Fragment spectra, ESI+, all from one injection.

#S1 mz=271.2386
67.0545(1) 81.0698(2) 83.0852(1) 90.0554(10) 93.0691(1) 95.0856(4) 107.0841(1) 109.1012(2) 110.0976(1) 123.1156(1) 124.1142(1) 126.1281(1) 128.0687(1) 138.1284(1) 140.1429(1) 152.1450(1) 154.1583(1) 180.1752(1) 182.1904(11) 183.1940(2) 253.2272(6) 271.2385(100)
Tentative composition C15H31N2O2+. Observed at 4.9 min.
Peak formulas, by exact mass: 271.2385 precursor; 253.2272 C15H29N2O+; 182.1904 C12H24N+; 180.1752 C12H22N+; 154.1583 C10H20N+; 140.1429 C9H18N+; 138.1284 C9H16N+; 126.1281 C8H16N+; 109.1012 C8H13+; 95.0856 C7H11+; 93.0691 C7H9+; 90.0554 C3H8NO2+; 83.0852 C6H11+; 81.0698 C6H9+; 67.0545 C5H7+

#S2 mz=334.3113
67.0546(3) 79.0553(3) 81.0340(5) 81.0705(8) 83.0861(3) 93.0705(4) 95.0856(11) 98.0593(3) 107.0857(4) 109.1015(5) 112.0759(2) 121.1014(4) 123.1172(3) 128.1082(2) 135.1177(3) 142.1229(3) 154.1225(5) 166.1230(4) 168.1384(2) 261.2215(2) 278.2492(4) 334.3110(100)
Ion formula C22H40NO+; adduct and structure open. Observed at 8.4 min.
Peak formulas, by exact mass: 334.3110 precursor; 261.2215 C18H29O+; 168.1384 C10H18NO+; 166.1230 C10H16NO+; 154.1225 C9H16NO+; 142.1229 C8H16NO+; 135.1177 C10H15+; 123.1172 C9H15+; 121.1014 C9H13+; 112.0759 C6H10NO+; 109.1015 C8H13+; 107.0857 C8H11+; 98.0593 C5H8NO+; 95.0856 C7H11+; 93.0705 C7H9+; 83.0861 C6H11+; 81.0705 C6H9+; 81.0340 C5H5O+; 79.0553 C6H7+; 67.0546 C5H7+

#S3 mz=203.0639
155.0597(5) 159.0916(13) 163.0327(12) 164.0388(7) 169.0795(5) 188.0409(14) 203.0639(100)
C11H11N2S+; most likely C11H10N2S as [M+H]+. No structure assigned. Likely class: Benzimidazoles. Observed at 12.0 min.
Peak formulas, by exact mass: 203.0639 precursor; 188.0409 C10H8N2S+•; 163.0327 C8H7N2S+; 159.0916 C10H11N2+; 155.0597 C10H7N2+
Chance of each structure: 1,6-dimethyl-[1,3]thiazolo[3,2-a]benzimidazole, Cc1ccc2c(c1)nc1scc(C)n12 as [M+H]+ (0.27); 1,4-dimethyl-[1,3]thiazolo[3,2-a]benzimidazol-4-ium, Cc1csc2n1c1ccccc1[n+]2C as [M]+ (0.15); Cc1ccc2nc3scc(C)n3c2c1 as [M+H]+ (in silico) (0.10); none of these (0.48)

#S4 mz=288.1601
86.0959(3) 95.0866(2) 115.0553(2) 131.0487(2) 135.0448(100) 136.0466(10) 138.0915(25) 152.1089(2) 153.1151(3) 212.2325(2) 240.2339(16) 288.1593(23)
Putatively Piperanine (C17H21NO3, [M+H]+): O=C(C=CCCc1ccc2c(c1)OCO2)N1CCCCC1. Class: Benzodioxoles. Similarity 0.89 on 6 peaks. Observed at 5.4 min.
Peak formulas, by exact mass: 288.1593 precursor; 138.0915 C8H12NO+ from *C=CC(=O)N1CCCCC1; 135.0448 C8H7O2+ methylenedioxybenzyl or methoxybenzoyl; 131.0487 C9H7O+

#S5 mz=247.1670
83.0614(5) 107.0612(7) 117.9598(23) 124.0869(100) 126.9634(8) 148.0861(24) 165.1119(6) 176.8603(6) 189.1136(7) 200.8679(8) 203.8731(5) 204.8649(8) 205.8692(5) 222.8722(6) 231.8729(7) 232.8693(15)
Ion formula C12H19N6+; adduct and structure open. Another ion of the same compound would help confirm this. Observed at 12.2 min.
Peak formulas, by exact mass: 189.1136 C10H13N4+; 148.0861 C8H10N3+; 124.0869 C6H10N3+; 107.0612 C6H7N2+; 83.0614 C4H7N2+

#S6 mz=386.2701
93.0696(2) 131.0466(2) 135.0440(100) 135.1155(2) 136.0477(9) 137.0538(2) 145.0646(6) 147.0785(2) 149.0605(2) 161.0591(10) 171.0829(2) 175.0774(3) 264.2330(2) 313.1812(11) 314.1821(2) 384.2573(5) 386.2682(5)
Ion formula C24H36NO3+; adduct and structure open. Likely class: Benzodioxoles. Observed at 7.5 min.
Peak formulas, by exact mass: 386.2682 precursor; 313.1812 C20H25O3+; 161.0591 C10H9O2+; 145.0646 C10H9O+; 135.0440 C8H7O2+

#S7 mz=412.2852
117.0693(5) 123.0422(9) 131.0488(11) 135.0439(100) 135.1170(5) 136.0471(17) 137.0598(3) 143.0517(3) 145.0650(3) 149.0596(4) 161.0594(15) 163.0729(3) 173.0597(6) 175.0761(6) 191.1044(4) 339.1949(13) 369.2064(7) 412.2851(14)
Level 3: C26H37NO3 | [M+H]+ | Brachystamide b or isomer | C(=CC=CC(=O)NCC(C)C)CCCCCCCCC=Cc1ccc2c(c1)OCO2 Chain, branch and double-bond positions are not determined. Belongs to Organoheterocyclic compounds > Benzodioxoles. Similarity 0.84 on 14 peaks. Observed at 7.9 min.
Peak formulas, by exact mass: 412.2851 precursor; 339.1949 C22H27O3+; 175.0761 C11H11O2+; 173.0597 C11H9O2+; 161.0594 C10H9O2+; 149.0596 C9H9O2+; 145.0650 C10H9O+; 137.0598 C8H9O2+; 135.1170 C10H15+; 135.0439 C8H7O2+; 131.0488 C9H7O+; 117.0693 C9H9+

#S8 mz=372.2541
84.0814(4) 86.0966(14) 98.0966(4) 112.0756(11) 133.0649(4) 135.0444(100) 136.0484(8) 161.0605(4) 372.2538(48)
C23H34NO3+; most likely C23H33NO3 as [M+H]+. No structure assigned. Likely class: Benzodioxoles. Observed at 7.4 min.
Peak formulas, by exact mass: 372.2538 precursor; 161.0605 C10H9O2+; 135.0444 C8H7O2+; 112.0756 C6H10NO+; 98.0966 C6H12N+; 86.0966 C5H12N+
Chance of each structure for C23H33NO3 [M+H]+: 11-(1,3-benzodioxol-5-yl)-1-piperidin-1-ylundec-10-en-1-one, O=C(CCCCCCCCC=Cc1ccc2c(c1)OCO2)N1CCCCC1 (in silico) (0.22); none of these (0.78)

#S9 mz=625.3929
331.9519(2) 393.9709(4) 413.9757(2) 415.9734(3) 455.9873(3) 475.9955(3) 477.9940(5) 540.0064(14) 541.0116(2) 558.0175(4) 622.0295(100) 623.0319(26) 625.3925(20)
No confident match or formula. Observed at 10.8 min.

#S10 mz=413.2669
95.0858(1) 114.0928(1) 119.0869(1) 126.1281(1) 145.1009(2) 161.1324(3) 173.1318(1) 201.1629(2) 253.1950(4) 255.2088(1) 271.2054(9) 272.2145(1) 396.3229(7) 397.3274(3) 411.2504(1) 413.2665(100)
Ion formula C24H38NaO4+; adduct and structure open. Observed at 5.4 min.
Peak formulas, by exact mass: 413.2665 precursor; 272.2145 C19H28O+•; 271.2054 C19H27O+; 253.1950 C19H25+; 173.1318 C13H17+; 161.1324 C12H17+; 145.1009 C11H13+; 95.0858 C7H11+

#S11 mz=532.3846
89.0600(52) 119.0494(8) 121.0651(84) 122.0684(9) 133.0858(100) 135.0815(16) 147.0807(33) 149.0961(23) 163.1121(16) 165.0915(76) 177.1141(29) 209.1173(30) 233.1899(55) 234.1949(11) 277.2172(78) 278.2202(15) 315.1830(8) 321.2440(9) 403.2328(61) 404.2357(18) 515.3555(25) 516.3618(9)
Ion formula C28H54NO8+; adduct and structure open. Likely class: Benzene and substituted derivatives. Observed at 6.7 min.
Peak formulas, by exact mass: 403.2328 C20H35O8+; 277.2172 C18H29O2+; 233.1899 C16H25O+; 209.1173 C12H17O3+; 165.0915 C10H13O2+; 163.1121 C11H15O+; 149.0961 C10H13O+; 147.0807 C10H11O+; 135.0815 C9H11O+; 121.0651 C8H9O+; 119.0494 C8H7O+

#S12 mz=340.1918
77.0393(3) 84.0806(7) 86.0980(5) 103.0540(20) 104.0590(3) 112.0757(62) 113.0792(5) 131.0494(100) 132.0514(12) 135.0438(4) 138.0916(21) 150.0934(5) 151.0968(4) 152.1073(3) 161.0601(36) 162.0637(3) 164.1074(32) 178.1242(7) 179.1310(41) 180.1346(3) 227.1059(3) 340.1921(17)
Ion formula C21H26NO3+; adduct and structure open. Likely class: Benzodioxoles. Observed at 6.4 min.
Peak formulas, by exact mass: 340.1921 precursor; 179.1310 C11H17NO+•; 164.1074 C10H14NO+; 161.0601 C10H9O2+; 138.0916 C8H12NO+; 131.0494 C9H7O+; 112.0757 C6H10NO+; 103.0540 C8H7+; 84.0806 C5H10N+

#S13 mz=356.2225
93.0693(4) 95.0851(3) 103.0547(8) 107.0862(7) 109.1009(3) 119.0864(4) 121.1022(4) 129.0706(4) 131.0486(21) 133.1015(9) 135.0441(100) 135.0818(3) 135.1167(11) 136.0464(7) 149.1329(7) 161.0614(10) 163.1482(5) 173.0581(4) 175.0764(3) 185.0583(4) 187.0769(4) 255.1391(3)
Ion formula C22H30NO3+; adduct and structure open. Likely class: Benzodioxoles. Observed at 6.8 min.
Peak formulas, by exact mass: 163.1482 C12H19+; 149.1329 C11H17+; 135.1167 C10H15+; 135.0441 C8H7O2+; 133.1015 C10H13+; 131.0486 C9H7O+; 121.1022 C9H13+; 107.0862 C8H11+; 103.0547 C8H7+; 93.0693 C7H9+

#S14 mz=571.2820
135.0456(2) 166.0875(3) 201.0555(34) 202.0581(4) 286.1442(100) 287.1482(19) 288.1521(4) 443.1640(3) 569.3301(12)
Ion formula C34H39N2O6+; adduct and structure open. Likely class: Benzodioxoles. Observed at 5.5 min.
Peak formulas, by exact mass: 286.1442 C17H20NO3+; 201.0555 C12H9O3+

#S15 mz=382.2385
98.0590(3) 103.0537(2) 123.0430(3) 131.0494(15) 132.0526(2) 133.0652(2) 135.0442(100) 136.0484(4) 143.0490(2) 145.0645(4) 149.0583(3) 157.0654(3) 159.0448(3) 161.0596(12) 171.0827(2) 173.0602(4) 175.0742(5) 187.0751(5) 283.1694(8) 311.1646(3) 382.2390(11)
Ion formula C24H32NO3+; adduct and structure open. Likely class: Benzodioxoles. Observed at 7.3 min.
Peak formulas, by exact mass: 382.2390 precursor; 283.1694 C19H23O2+; 187.0751 C12H11O2+; 173.0602 C11H9O2+; 161.0596 C10H9O2+; 135.0442 C8H7O2+; 131.0494 C9H7O+

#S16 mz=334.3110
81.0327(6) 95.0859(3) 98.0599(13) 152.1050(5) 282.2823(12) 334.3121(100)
Ion formula C22H40NO+; adduct and structure open. Likely class: Pyrrolidines. Observed at 9.0 min.
Peak formulas, by exact mass: 334.3121 precursor; 98.0599 C5H8NO+; 95.0859 C7H11+; 81.0327 C5H5O+

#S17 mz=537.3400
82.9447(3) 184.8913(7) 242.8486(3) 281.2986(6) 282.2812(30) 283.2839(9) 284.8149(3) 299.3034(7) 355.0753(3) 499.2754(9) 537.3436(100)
No annotation. Observed at 9.6 min.

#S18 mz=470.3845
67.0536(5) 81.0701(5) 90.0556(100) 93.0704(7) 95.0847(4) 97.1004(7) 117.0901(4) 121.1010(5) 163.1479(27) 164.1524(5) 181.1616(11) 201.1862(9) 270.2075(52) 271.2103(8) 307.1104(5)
C27H52NO5+; most likely C27H51NO5 as [M+H]+. No structure assigned. Likely class: Carboxylic acids and derivatives. Observed at 8.5 min.
Peak formulas, by exact mass: 270.2075 C15H28NO3+; 163.1479 C12H19+; 121.1010 C9H13+; 97.1004 C7H13+; 93.0704 C7H9+; 90.0556 C3H8NO2+; 81.0701 C6H9+; 67.0536 C5H7+

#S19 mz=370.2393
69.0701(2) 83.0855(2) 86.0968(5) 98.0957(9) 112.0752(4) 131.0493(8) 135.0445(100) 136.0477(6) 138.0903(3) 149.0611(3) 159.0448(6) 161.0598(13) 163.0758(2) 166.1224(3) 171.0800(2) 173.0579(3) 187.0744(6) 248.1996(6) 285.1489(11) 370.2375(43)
Ion formula C23H32NO3+; adduct and structure open. Likely class: Benzodioxoles. Observed at 7.2 min.
Peak formulas, by exact mass: 370.2375 precursor; 285.1489 C18H21O3+; 161.0598 C10H9O2+; 159.0448 C10H7O2+; 135.0445 C8H7O2+; 131.0493 C9H7O+; 98.0957 C6H12N+; 86.0968 C5H12N+

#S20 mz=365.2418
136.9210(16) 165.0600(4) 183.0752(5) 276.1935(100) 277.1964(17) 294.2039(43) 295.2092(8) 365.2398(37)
C18H34N2NaO4+; most likely C18H34N2O4 as [M+Na]+. No structure assigned. Likely class: Carboxylic acids and derivatives. Observed at 5.9 min.
Peak formulas, by exact mass: 365.2398 precursor; 294.2039 C15H29NNaO3+; 276.1935 C15H27NNaO2+; 183.0752 C6H12N2NaO3+
Chance of each structure for C18H34N2O4 [M+Na]+: CCCCCCCCCCCC(=O)N(C)CC(=O)NC(C)C(=O)O (in silico) (0.16); none of these (0.84)

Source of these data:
Species: Homo sapiens
Instrument: maXis
Preparation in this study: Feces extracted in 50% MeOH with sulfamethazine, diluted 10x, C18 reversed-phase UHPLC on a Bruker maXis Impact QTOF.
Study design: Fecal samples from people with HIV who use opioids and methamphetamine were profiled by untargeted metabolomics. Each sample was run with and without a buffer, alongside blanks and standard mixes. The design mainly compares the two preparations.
This injection: extract: 50% methanol; treatment: with buffer; material: feces; method: C18 RP-UHPLC, Bruker maXis Impact; clinical group: HIV infection with opioid and methamphetamine addiction
Project: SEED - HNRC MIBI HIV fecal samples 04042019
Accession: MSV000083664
